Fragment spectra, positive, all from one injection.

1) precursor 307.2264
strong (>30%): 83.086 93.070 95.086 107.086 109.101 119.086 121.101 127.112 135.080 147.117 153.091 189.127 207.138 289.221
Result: Likely formula C19H30O3 ([M+H]+, ion C19H31O3+). tR 4.7 min.
Peak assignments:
- m/z 83.086 C6H11+
- m/z 93.070 C7H9+
- m/z 95.086 C7H11+
- m/z 107.086 C8H11+
- m/z 109.101 C8H13+ loss of C11H18O3
- m/z 119.086 C9H11+ loss of C10H20O3
- m/z 127.112 C8H15O+ loss of C11H16O2
- m/z 147.117 C11H15+ loss of C8H16O3
- m/z 189.127 C13H17O+ loss of C6H14O2
- m/z 207.138 C13H19O2+ loss of C6H12O

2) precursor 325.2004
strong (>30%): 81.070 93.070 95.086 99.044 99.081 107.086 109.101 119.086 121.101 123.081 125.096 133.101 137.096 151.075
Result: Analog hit: FA 18:3;O2 | [M+H-H2O]+ | delta +31.9898 | +O2. Ion formula C18H29O5+. The formula is firmer than the structure. tR 4.8 min.
Peak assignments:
- m/z 81.070 C6H9+
- m/z 93.070 C7H9+
- m/z 95.086 C7H11+
- m/z 99.044 C5H7O2+
- m/z 107.086 C8H11+
- m/z 109.101 C8H13+
- m/z 119.086 C9H11+
- m/z 137.096 C9H13O+ loss of C9H16O4
- m/z 151.075 C9H11O2+ loss of C9H18O3

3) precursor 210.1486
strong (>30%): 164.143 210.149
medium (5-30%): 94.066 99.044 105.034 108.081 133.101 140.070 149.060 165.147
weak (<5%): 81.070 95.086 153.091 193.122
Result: Likely formula C12H19NO2 ([M+H]+, ion C12H20NO2+). tR 4.8 min.
Peak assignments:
- m/z 81.070 C6H9+ loss of C6H11NO2
- m/z 94.066 C6H8N+ loss of C6H12O2
- m/z 95.086 C7H11+ loss of C5H9NO2
- m/z 99.044 C5H7O2+ loss of C7H13N
- m/z 105.034 C7H5O+ loss of C5H15NO
- m/z 108.081 C7H10N+ loss of C5H10O2
- m/z 140.070 C7H10NO2+ loss of C5H10
- m/z 164.143 C11H18N+ loss of CH2O2
- m/z 193.122 C12H17O2+ loss of NH3
- m/z 210.149 precursor

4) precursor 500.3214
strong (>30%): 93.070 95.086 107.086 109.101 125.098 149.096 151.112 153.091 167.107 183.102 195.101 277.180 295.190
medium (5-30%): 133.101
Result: Composition C26H46NO8+; not identified further. tR 4.8 min.
Peak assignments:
- m/z 93.070 C7H9+
- m/z 95.086 C7H11+
- m/z 107.086 C8H11+
- m/z 109.101 C8H13+
- m/z 151.112 C10H15O+
- m/z 167.107 C10H15O2+
- m/z 183.102 C10H15O3+
- m/z 195.101 C11H15O3+
- m/z 277.180 C17H25O3+
- m/z 295.190 C17H27O4+

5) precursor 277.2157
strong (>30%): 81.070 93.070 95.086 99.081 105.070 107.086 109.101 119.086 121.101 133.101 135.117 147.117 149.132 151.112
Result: C18H28O2, [M+H]+: FA 18:4 or an isomer (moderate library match). tR 4.8 min.
Peak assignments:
- m/z 81.070 C6H9+ loss of C12H20O2
- m/z 93.070 C7H9+ loss of C11H20O2
- m/z 95.086 C7H11+ loss of C11H18O2
- m/z 99.081 C6H11O+ loss of C12H18O
- m/z 105.070 C8H9+ loss of C10H20O2
- m/z 107.086 C8H11+ loss of C10H18O2
- m/z 109.101 C8H13+ loss of C10H16O2
- m/z 119.086 C9H11+ loss of C9H18O2
- m/z 135.117 C10H15+ loss of C8H14O2
- m/z 147.117 C11H15+ loss of C7H14O2
- m/z 149.132 C11H17+ loss of C7H12O2
- m/z 151.112 C10H15O+ loss of C8H14O

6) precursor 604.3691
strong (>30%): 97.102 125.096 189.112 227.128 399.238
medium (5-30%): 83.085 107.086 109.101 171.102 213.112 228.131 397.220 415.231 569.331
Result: Likely formula C30H50O11 ([M+NH4]+, ion C30H54NO11+). tR 5.0 min.
Peak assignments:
- m/z 83.085 C6H11+
- m/z 97.102 C7H13+
- m/z 107.086 C8H11+
- m/z 109.101 C8H13+
- m/z 171.102 C9H15O3+
- m/z 189.112 C9H17O4+
- m/z 213.112 C11H17O4+
- m/z 227.128 C12H19O4+
- m/z 397.220 C21H33O7+
- m/z 399.238 C21H35O7+
- m/z 415.231 C21H35O8+ loss of C9H19NO3
- m/z 569.331 C30H49O10+ loss of H2O + NH3

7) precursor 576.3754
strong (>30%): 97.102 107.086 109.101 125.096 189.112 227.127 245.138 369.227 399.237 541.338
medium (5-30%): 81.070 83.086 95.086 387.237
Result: Composition C29H54NO10+; not identified further. tR 5.0 min.
Peak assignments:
- m/z 81.070 C6H9+
- m/z 83.086 C6H11+
- m/z 95.086 C7H11+
- m/z 97.102 C7H13+
- m/z 107.086 C8H11+
- m/z 109.101 C8H13+
- m/z 189.112 C9H17O4+
- m/z 227.127 C12H19O4+
- m/z 245.138 C12H21O5+
- m/z 369.227 C20H33O6+
- m/z 387.237 C20H35O7+ loss of C9H19NO3
- m/z 399.237 C21H35O7+ loss of C8H19NO3
- m/z 541.338 C29H49O9+ loss of H2O + NH3

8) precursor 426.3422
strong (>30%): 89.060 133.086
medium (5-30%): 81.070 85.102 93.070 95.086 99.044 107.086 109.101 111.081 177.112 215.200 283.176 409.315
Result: Likely formula C21H44O7 ([M+NH4]+, ion C21H48NO7+). tR 5.1 min.
Chance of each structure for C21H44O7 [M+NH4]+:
- CCCCCCCCCOCCOCCOCCOCCOCCOCCO 0.49
- other 0.51
Peak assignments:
- m/z 81.070 C6H9+
- m/z 85.102 C6H13+
- m/z 89.060 C4H9O2+
- m/z 93.070 C7H9+
- m/z 95.086 C7H11+
- m/z 99.044 C5H7O2+
- m/z 107.086 C8H11+
- m/z 109.101 C8H13+
- m/z 111.081 C7H11O+
- m/z 177.112 C8H17O4+
- m/z 215.200 C13H27O2+
- m/z 283.176 C12H27O7+ loss of C9H21N
- m/z 409.315 C21H45O7+ loss of NH3

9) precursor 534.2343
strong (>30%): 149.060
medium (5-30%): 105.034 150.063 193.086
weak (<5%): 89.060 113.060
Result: Likely formula C27H32O10 ([M+NH4]+, ion C27H36NO10+). Class: Benzene and substituted derivatives. tR 5.2 min.
Chance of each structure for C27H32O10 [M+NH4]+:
- O=C(CCCC(=O)OCCOCCOC(=O)c1ccccc1)OCCOCCOC(=O)c1ccccc1 (in silico) 0.17
- CC(CC(=O)OCCOCCOC(=O)c1ccccc1)C(=O)OCCOCCOC(=O)c1ccccc1 (in silico) 0.03
- other 0.80
Peak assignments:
- m/z 89.060 C4H9O2+
- m/z 105.034 C7H5O+
- m/z 113.060 C6H9O2+
- m/z 149.060 C9H9O2+
- m/z 193.086 C11H13O3+

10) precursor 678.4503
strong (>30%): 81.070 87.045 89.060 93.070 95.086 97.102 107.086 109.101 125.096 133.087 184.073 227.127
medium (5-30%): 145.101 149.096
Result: Level 3: PC O-30:7 | C38H64NO7P | [M+H]+. tR 5.2 min.
Peak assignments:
- m/z 81.070 C6H9+
- m/z 87.045 C4H7O2+
- m/z 93.070 C7H9+
- m/z 95.086 C7H11+
- m/z 97.102 C7H13+
- m/z 107.086 C8H11+
- m/z 109.101 C8H13+
- m/z 145.101 C11H13+
- m/z 184.073 C5H15NO4P+
- m/z 227.127 C12H19O4+

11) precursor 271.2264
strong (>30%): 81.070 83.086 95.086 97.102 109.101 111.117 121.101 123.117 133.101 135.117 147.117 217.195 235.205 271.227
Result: Level 3: related to the [M+H]+ ion of 12-Hydroxy lauric acid, O=C(O)CCCCCCCCCCCO, with +C4H6 (+54.0470 Da). Ion C16H31O3+, neutral C16H30O3. The formula is firmer than the structure. tR 5.2 min.
Peak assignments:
- m/z 81.070 C6H9+ loss of C10H22O3
- m/z 83.086 C6H11+ loss of C10H20O3
- m/z 95.086 C7H11+ loss of C9H20O3
- m/z 97.102 C7H13+ loss of C9H18O3
- m/z 109.101 C8H13+ loss of C8H18O3
- m/z 111.117 C8H15+ loss of C8H16O3
- m/z 123.117 C9H15+ loss of C7H16O3
- m/z 135.117 C10H15+ loss of C6H16O3
- m/z 147.117 C11H15+ loss of C5H16O3
- m/z 217.195 C16H25+ loss of 3 H2O
- m/z 235.205 C16H27O+ loss of 2 H2O
- m/z 271.227 precursor

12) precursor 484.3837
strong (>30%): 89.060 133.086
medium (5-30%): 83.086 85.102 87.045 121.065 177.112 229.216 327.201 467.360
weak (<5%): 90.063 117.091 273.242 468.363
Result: Likely formula C24H50O8 ([M+NH4]+, ion C24H54NO8+). Class: Organooxygen compounds. tR 5.3 min.
Chance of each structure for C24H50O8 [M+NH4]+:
- CCCCCCCCCCOCCOCCOCCOCCOCCOCCOCCO 0.50
- other 0.50
Peak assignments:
- m/z 83.086 C6H11+
- m/z 85.102 C6H13+
- m/z 87.045 C4H7O2+
- m/z 89.060 C4H9O2+
- m/z 117.091 C6H13O2+
- m/z 121.065 C8H9O+
- m/z 177.112 C8H17O4+
- m/z 229.216 C14H29O2+
- m/z 327.201 C14H31O8+ loss of C10H23N
- m/z 467.360 C24H51O8+ loss of NH3

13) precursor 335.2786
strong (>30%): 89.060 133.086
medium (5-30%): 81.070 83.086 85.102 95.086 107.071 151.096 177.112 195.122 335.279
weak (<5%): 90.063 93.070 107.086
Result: Likely formula C18H38O5 ([M+H]+, ion C18H39O5+). Class: Organooxygen compounds. tR 5.3 min.
Chance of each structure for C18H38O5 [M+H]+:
- 2-[2-[2-(2-decoxyethoxy)ethoxy]ethoxy]ethanol, CCCCCCCCCCOCCOCCOCCOCCO 0.30
- 2-[2-[2-[2-(3-methylnonoxy)ethoxy]ethoxy]ethoxy]ethanol, CCCCCCC(C)CCOCCOCCOCCOCCO 0.07
- 2-[2-[2-[2-(8-methylnonoxy)ethoxy]ethoxy]ethoxy]ethanol, CC(C)CCCCCCCOCCOCCOCCOCCO 0.06
- 2-[2-[2-[2-(7-methylnonoxy)ethoxy]ethoxy]ethoxy]ethanol, CCC(C)CCCCCCOCCOCCOCCOCCO 0.03
- other 0.54
Peak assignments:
- m/z 81.070 C6H9+
- m/z 83.086 C6H11+
- m/z 85.102 C6H13+
- m/z 93.070 C7H9+
- m/z 95.086 C7H11+
- m/z 107.071 C4H11O3+
- m/z 107.086 C8H11+
- m/z 151.096 C6H15O4+ loss of C12H24O
- m/z 195.122 C8H19O5+ loss of C10H20
- m/z 335.279 precursor

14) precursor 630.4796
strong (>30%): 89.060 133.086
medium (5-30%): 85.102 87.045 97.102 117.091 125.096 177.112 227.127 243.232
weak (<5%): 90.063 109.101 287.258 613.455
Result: Best ion formula, uncertain: C31H68NO11+. Class: Organooxygen compounds. tR 5.4 min.
Chance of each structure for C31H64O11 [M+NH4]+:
- CCCCCCCCCCCOCCOCCOCCOCCOCCOCCOCCOCCOCCOCCO 0.30
- CCCCCCCCCCOCC(C)OCCOCCOCCOCCOCCOCCOCCOCCOCCO (in silico) 0.04
- other 0.66
Peak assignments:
- m/z 85.102 C6H13+
- m/z 87.045 C4H7O2+
- m/z 89.060 C4H9O2+
- m/z 97.102 C7H13+
- m/z 109.101 C8H13+
- m/z 117.091 C6H13O2+
- m/z 177.112 C8H17O4+
- m/z 227.127 C12H19O4+
- m/z 243.232 C15H31O2+
- m/z 287.258 C17H35O3+
- m/z 613.455 C31H65O11+ loss of NH3

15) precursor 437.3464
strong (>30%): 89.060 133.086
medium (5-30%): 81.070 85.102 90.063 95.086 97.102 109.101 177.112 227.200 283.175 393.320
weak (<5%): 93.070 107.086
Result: Likely formula C23H48O7 ([M+H]+, ion C23H49O7+). tR 5.4 min.
Chance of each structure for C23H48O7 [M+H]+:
- CCCCCCCCCCCOCCOCCOCCOCCOCCOCCO 0.47
- other 0.53
Peak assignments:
- m/z 81.070 C6H9+
- m/z 85.102 C6H13+
- m/z 89.060 C4H9O2+
- m/z 93.070 C7H9+
- m/z 95.086 C7H11+
- m/z 97.102 C7H13+
- m/z 107.086 C8H11+
- m/z 109.101 C8H13+
- m/z 177.112 C8H17O4+
- m/z 227.200 C14H27O2+
- m/z 283.175 C12H27O7+ loss of C11H22
- m/z 393.320 C21H45O6+ loss of C2H4O

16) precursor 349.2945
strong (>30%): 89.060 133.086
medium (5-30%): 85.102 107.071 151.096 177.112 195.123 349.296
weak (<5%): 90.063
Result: Likely formula C19H40O5 ([M+H]+, ion C19H41O5+). Class: Organooxygen compounds. tR 5.4 min.
Chance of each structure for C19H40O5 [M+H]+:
- 2-[2-[2-(2-undecoxyethoxy)ethoxy]ethoxy]ethanol, CCCCCCCCCCCOCCOCCOCCOCCO 0.30
- 2-[2-[2-[2-(3-methyldecoxy)ethoxy]ethoxy]ethoxy]ethanol, CCCCCCCC(C)CCOCCOCCOCCOCCO 0.06
- 2-[2-[2-[2-(2-methyldecoxy)ethoxy]ethoxy]ethoxy]ethanol, CCCCCCCCC(C)COCCOCCOCCOCCO 0.05
- 2-[2-[2-[2-(9-methyldecoxy)ethoxy]ethoxy]ethoxy]ethanol, CC(C)CCCCCCCCOCCOCCOCCOCCO 0.04
- 2-[2-[2-[2-(4-methyldecoxy)ethoxy]ethoxy]ethoxy]ethanol, CCCCCCC(C)CCCOCCOCCOCCOCCO 0.03
- other 0.52
Peak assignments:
- m/z 85.102 C6H13+
- m/z 107.071 C4H11O3+
- m/z 151.096 C6H15O4+ loss of C13H26O
- m/z 195.123 C8H19O5+ loss of C11H22
- m/z 349.296 precursor

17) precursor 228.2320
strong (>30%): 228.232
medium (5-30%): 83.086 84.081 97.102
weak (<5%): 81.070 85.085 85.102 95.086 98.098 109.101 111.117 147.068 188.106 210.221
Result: Composition C14H30NO+; not identified further. tR 5.7 min.
Peak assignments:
- m/z 81.070 C6H9+ loss of C8H21NO
- m/z 83.086 C6H11+ loss of C8H19NO
- m/z 84.081 C5H10N+ loss of C9H20O
- m/z 85.102 C6H13+ loss of C8H17NO
- m/z 95.086 C7H11+ loss of C7H19NO
- m/z 97.102 C7H13+ loss of C7H17NO
- m/z 109.101 C8H13+ loss of C6H17NO
- m/z 111.117 C8H15+ loss of C6H15NO
- m/z 210.221 C14H28N+ loss of H2O
- m/z 228.232 precursor

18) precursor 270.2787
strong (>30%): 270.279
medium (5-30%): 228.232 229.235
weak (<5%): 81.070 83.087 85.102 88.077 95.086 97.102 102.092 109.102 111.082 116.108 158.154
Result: Likely formula C17H35NO ([M+H]+, ion C17H36NO+). tR 5.8 min.
Chance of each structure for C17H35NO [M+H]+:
- N-propyltetradecanamide, CCCCCCCCCCCCCC(=O)NCCC 0.14
- N-(propan-2-yl)tetradecanamide, CCCCCCCCCCCCCC(=O)NC(C)C 0.03
- other 0.83
Peak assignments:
- m/z 81.070 C6H9+ loss of C11H27NO
- m/z 95.086 C7H11+ loss of C10H25NO
- m/z 102.092 C5H12NO+ loss of C12H24
- m/z 158.154 C9H20NO+ loss of C8H16
- m/z 228.232 C14H30NO+ loss of C3H6
- m/z 270.279 precursor

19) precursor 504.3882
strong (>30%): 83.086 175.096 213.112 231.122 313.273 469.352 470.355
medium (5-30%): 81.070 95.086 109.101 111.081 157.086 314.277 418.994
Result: Likely formula C27H50O7 ([M+NH4]+, ion C27H54NO7+). Class: Glycerolipids. tR 5.8 min.
Peak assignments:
- m/z 81.070 C6H9+
- m/z 83.086 C6H11+
- m/z 95.086 C7H11+
- m/z 109.101 C8H13+
- m/z 111.081 C7H11O+
- m/z 157.086 C8H13O3+
- m/z 175.096 C8H15O4+
- m/z 213.112 C11H17O4+
- m/z 231.122 C11H19O5+
- m/z 313.273 C19H37O3+ loss of C8H17NO4
- m/z 469.352 C27H49O6+ loss of H2O + NH3

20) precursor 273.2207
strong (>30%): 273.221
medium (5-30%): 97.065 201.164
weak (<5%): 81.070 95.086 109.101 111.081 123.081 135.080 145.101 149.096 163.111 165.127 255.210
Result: Likely formula C19H28O ([M+H]+, ion C19H29O+). tR 5.8 min.
Peak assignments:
- m/z 81.070 C6H9+ loss of C13H20O
- m/z 95.086 C7H11+ loss of C12H18O
- m/z 97.065 C6H9O+ loss of C13H20
- m/z 109.101 C8H13+ loss of C11H16O
- m/z 111.081 C7H11O+ loss of C12H18
- m/z 145.101 C11H13+ loss of C8H16O
- m/z 163.111 C11H15O+ loss of C8H14
- m/z 165.127 C11H17O+ loss of C8H12
- m/z 201.164 C15H21+ loss of C4H8O
- m/z 255.210 C19H27+ loss of H2O
- m/z 273.221 precursor

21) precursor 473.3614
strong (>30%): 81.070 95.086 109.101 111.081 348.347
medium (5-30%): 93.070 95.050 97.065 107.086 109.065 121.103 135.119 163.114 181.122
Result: Composition C30H49O4+; not identified further. tR 5.8 min.
Peak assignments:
- m/z 81.070 C6H9+
- m/z 93.070 C7H9+
- m/z 95.050 C6H7O+
- m/z 95.086 C7H11+
- m/z 97.065 C6H9O+
- m/z 107.086 C8H11+
- m/z 109.065 C7H9O+
- m/z 109.101 C8H13+
- m/z 111.081 C7H11O+
- m/z 181.122 C11H17O2+

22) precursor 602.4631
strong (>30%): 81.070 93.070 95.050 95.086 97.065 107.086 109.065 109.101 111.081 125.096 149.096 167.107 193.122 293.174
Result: Likely formula C33H60O8 ([M+NH4]+, ion C33H64NO8+). tR 5.8 min.
Peak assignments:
- m/z 81.070 C6H9+
- m/z 93.070 C7H9+
- m/z 95.050 C6H7O+
- m/z 95.086 C7H11+
- m/z 97.065 C6H9O+
- m/z 107.086 C8H11+
- m/z 109.065 C7H9O+
- m/z 109.101 C8H13+
- m/z 111.081 C7H11O+
- m/z 167.107 C10H15O2+
- m/z 193.122 C12H17O2+
- m/z 293.174 C17H25O4+

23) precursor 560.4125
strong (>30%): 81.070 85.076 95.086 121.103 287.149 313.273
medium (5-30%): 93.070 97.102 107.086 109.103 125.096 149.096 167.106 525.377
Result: Likely formula C30H54O8 ([M+NH4]+, ion C30H58NO8+). tR 5.8 min.
Peak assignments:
- m/z 81.070 C6H9+
- m/z 93.070 C7H9+
- m/z 95.086 C7H11+
- m/z 97.102 C7H13+
- m/z 107.086 C8H11+
- m/z 167.106 C10H15O2+
- m/z 287.149 C14H23O6+
- m/z 313.273 C19H37O3+
- m/z 525.377 C30H53O7+ loss of H2O + NH3

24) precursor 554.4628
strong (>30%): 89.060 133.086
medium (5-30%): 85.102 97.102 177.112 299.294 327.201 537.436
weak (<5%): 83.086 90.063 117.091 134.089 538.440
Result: Likely formula C29H60O8 ([M+NH4]+, ion C29H64NO8+). Class: Organooxygen compounds. tR 5.9 min.
Chance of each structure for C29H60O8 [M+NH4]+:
- CCCCCCCCCCCCCCCOCCOCCOCCOCCOCCOCCOCCO 0.48
- other 0.52
Peak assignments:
- m/z 83.086 C6H11+
- m/z 85.102 C6H13+
- m/z 97.102 C7H13+
- m/z 117.091 C6H13O2+
- m/z 299.294 C19H39O2+
- m/z 327.201 C14H31O8+
- m/z 537.436 C29H61O8+ loss of NH3

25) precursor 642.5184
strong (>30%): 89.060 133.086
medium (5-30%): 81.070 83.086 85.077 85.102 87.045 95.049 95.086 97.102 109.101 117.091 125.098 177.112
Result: Likely formula C33H68O10 ([M+NH4]+, ion C33H72NO10+). Class: Organooxygen compounds. tR 5.9 min.
Chance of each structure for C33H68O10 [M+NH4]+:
- CCCCCCCCCCCCCCCOCCOCCOCCOCCOCCOCCOCCOCCOCCO 0.51
- other 0.49
Peak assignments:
- m/z 81.070 C6H9+
- m/z 83.086 C6H11+
- m/z 85.102 C6H13+
- m/z 87.045 C4H7O2+
- m/z 89.060 C4H9O2+
- m/z 95.049 C6H7O+
- m/z 95.086 C7H11+
- m/z 97.102 C7H13+
- m/z 109.101 C8H13+
- m/z 117.091 C6H13O2+
- m/z 177.112 C8H17O4+

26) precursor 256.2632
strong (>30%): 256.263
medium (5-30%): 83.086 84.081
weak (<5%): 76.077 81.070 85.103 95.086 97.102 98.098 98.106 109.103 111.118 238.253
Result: Likely formula C16H33NO ([M+H]+, ion C16H34NO+). tR 5.9 min.
Peak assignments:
- m/z 81.070 C6H9+ loss of C10H25NO
- m/z 83.086 C6H11+ loss of C10H23NO
- m/z 84.081 C5H10N+ loss of C11H24O
- m/z 95.086 C7H11+ loss of C9H23NO
- m/z 97.102 C7H13+ loss of C9H21NO
- m/z 238.253 C16H32N+ loss of H2O
- m/z 256.263 precursor

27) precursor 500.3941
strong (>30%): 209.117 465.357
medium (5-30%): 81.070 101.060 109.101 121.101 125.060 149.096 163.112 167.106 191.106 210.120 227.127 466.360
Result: Likely formula C28H50O6 ([M+NH4]+, ion C28H54NO6+). tR 6.0 min.
Peak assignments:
- m/z 81.070 C6H9+
- m/z 101.060 C5H9O2+
- m/z 109.101 C8H13+
- m/z 125.060 C7H9O2+
- m/z 163.112 C11H15O+
- m/z 167.106 C10H15O2+
- m/z 191.106 C12H15O2+
- m/z 209.117 C12H17O3+
- m/z 227.127 C12H19O4+
- m/z 465.357 C28H49O5+ loss of H2O + NH3

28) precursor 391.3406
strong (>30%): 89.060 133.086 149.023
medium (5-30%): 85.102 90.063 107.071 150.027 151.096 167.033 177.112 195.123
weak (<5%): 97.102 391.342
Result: Composition C22H47O5+; not identified further. May be an in-source fragment. tR 6.0 min.
Peak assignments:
- m/z 85.102 C6H13+
- m/z 97.102 C7H13+
- m/z 107.071 C4H11O3+
- m/z 151.096 C6H15O4+
- m/z 195.123 C8H19O5+ loss of C14H28
- m/z 391.342 precursor

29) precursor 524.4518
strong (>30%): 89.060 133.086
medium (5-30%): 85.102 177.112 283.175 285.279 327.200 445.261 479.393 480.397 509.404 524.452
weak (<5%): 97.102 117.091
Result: Likely formula C28H58O7 ([M+NH4]+, ion C28H62NO7+). tR 6.0 min.
Chance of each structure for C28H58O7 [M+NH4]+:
- CCCCCCCCCCCCCCCCOCCOCCOCCOCCOCCOCCO 0.44
- other 0.56
Peak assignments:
- m/z 85.102 C6H13+
- m/z 97.102 C7H13+
- m/z 117.091 C6H13O2+
- m/z 283.175 C12H27O7+
- m/z 285.279 C18H37O2+
- m/z 479.393 C26H55O7+ loss of C2H7N
- m/z 524.452 precursor

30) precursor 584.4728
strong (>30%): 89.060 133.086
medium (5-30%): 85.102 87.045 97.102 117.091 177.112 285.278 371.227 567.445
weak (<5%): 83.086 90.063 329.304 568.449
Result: Composition C30H66NO9+; not identified further. tR 6.1 min.
Peak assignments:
- m/z 83.086 C6H11+
- m/z 85.102 C6H13+
- m/z 87.045 C4H7O2+
- m/z 89.060 C4H9O2+
- m/z 97.102 C7H13+
- m/z 117.091 C6H13O2+
- m/z 177.112 C8H17O4+
- m/z 285.278 C18H37O2+
- m/z 371.227 C16H35O9+
- m/z 567.445 C30H63O9+ loss of NH3

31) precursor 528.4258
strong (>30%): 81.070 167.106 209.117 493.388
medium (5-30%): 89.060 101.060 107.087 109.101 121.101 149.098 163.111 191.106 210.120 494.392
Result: Likely formula C30H54O6 ([M+NH4]+, ion C30H58NO6+). tR 6.2 min.
Peak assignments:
- m/z 81.070 C6H9+
- m/z 101.060 C5H9O2+
- m/z 109.101 C8H13+
- m/z 163.111 C11H15O+
- m/z 167.106 C10H15O2+
- m/z 191.106 C12H15O2+
- m/z 209.117 C12H17O3+
- m/z 493.388 C30H53O5+ loss of H2O + NH3

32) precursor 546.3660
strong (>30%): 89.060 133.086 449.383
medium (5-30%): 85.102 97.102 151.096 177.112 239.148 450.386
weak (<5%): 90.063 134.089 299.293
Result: Likely formula C25H52O9S ([M+NH4]+, ion C25H56NO9S+). tR 6.3 min.
Chance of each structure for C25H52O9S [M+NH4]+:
- CCCCCCCCCCCCCCCOCCOCCOCCOCCOCCOS(=O)(=O)O 0.47
- other 0.53
Peak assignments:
- m/z 85.102 C6H13+
- m/z 89.060 C4H9O2+
- m/z 97.102 C7H13+
- m/z 151.096 C6H15O4+
- m/z 177.112 C8H17O4+
- m/z 239.148 C10H23O6+
- m/z 299.293 C19H39O2+
- m/z 449.383 C25H53O6+ loss of H3NO3S

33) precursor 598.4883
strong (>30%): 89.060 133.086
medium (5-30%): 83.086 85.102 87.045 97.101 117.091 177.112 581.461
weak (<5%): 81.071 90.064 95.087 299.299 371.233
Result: Composition C31H68NO9+; not identified further. Class: Organooxygen compounds. tR 6.3 min.
Peak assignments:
- m/z 83.086 C6H11+
- m/z 85.102 C6H13+
- m/z 97.101 C7H13+
- m/z 117.091 C6H13O2+
- m/z 581.461 C31H65O9+ loss of NH3

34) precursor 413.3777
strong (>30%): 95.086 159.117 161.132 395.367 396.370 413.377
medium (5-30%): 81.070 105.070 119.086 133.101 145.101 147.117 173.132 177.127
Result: Level 3: related to the [M+H-H2O]+ ion of 7alpha-Hydroxycholesterol, CC(C)CCCC(C)C1CCC2C3C(O)C=C4CC(O)CCC4(C)C3CCC12C, with +C2H4 (+28.0313 Da). That gives C29H49O+. The scaffold is a hypothesis. tR 6.3 min.
Peak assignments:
- m/z 81.070 C6H9+
- m/z 95.086 C7H11+
- m/z 105.070 C8H9+
- m/z 119.086 C9H11+
- m/z 145.101 C11H13+
- m/z 147.117 C11H15+
- m/z 159.117 C12H15+
- m/z 161.132 C12H17+
- m/z 173.132 C13H17+
- m/z 177.127 C12H17O+
- m/z 395.367 C29H47+ loss of H2O
- m/z 413.377 precursor

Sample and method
Listed for the study as a whole: Homo sapiens, environmental samples
Mass spectrometer: Orbitrap (Q-Exactive)
Study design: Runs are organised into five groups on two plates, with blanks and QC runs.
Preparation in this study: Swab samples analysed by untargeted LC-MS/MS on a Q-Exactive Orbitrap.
Sample: material: swab
Repository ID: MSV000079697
